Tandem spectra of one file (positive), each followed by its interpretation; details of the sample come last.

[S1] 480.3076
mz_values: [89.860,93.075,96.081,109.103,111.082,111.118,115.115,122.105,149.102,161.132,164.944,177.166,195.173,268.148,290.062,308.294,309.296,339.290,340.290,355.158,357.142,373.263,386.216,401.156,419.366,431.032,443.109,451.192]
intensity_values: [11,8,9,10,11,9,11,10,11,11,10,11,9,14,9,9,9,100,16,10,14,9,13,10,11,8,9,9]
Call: Level 3: LPE 18:1 | C23H46NO7P | [M+H]+. Eluted at 6.8 min.
Peaks: 96.081 C6H10N+; 111.118 C8H15+; 161.132 C12H17+; 195.173 C13H23O+; 308.294 C20H38NO+ (loss of C3H9O6P); 339.290 C21H39O3+ (loss of C2H8NO4P)

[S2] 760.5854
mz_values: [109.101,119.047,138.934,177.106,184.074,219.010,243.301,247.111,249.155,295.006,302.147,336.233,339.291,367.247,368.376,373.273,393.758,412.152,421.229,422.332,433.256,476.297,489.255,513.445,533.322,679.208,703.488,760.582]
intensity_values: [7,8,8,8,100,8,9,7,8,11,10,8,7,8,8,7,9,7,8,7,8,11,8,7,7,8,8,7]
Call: Level 3: PC 34:1 | C42H82NO8P | [M+H]+. Eluted at 8.3 min.
Peaks: 109.101 C8H13+; 184.074 C5H15NO4P+; 336.233 C23H30NO+; 339.291 C21H39O3+; 367.247 C21H35O5+; 373.273 C24H37O3+; 513.445 C31H62O3P+; 533.322 C27H50O8P+; 760.582 C42H83NO8P+ precursor

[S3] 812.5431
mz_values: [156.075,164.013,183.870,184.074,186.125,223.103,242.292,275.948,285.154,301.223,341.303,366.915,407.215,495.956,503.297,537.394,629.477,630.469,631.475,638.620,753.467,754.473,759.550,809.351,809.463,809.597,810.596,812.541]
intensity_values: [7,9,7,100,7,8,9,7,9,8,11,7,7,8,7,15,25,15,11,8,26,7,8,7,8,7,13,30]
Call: Ion formula C44H79NO10P+; adduct and structure open. Likely class: Glycerophospholipids. Eluted at 9.0 min.
Peaks: 184.074 C5H15NO4P+; 341.303 C21H41O3+; 503.297 C22H48O10P+; 753.467 C41H70O10P+ (loss of C3H9N); 812.541 C44H79NO10P+ precursor

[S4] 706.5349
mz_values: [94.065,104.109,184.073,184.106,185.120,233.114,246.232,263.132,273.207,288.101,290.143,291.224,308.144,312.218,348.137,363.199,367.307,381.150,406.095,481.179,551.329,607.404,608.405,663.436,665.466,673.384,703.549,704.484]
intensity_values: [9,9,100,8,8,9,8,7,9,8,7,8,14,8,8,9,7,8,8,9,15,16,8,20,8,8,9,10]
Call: Fragments are those of a phosphatidylcholine. Mass fits PC 30:0, C38H76NO8P, as [M+H]+. Eluted at 10.4 min.
Peaks: 94.065 C6H8N+; 184.073 C5H15NO4P+; 273.207 C15H29O4+; 312.218 C17H30NO4+

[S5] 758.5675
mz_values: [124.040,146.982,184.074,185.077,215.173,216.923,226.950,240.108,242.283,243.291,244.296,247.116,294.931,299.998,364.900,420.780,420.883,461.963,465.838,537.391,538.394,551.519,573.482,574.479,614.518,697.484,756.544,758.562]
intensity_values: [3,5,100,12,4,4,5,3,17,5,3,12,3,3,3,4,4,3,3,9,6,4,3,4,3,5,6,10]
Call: Lipid PC 34:2 (C42H80NO8P, [M+H]+); chains and positions are not fixed. Eluted at 13.2 min.
Peaks: 184.074 C5H15NO4P+; 242.283 C16H36N+; 537.391 C28H58O7P+; 758.562 C42H81NO8P+ precursor

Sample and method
Organism: Mus musculus
MS platform: maXis
Sample: extract: ethanol-water (9:1); genotype: germ free; sex: female; health: healthy; method: extraction ethanol-water (9:1); C18 positive ESI
Dataset: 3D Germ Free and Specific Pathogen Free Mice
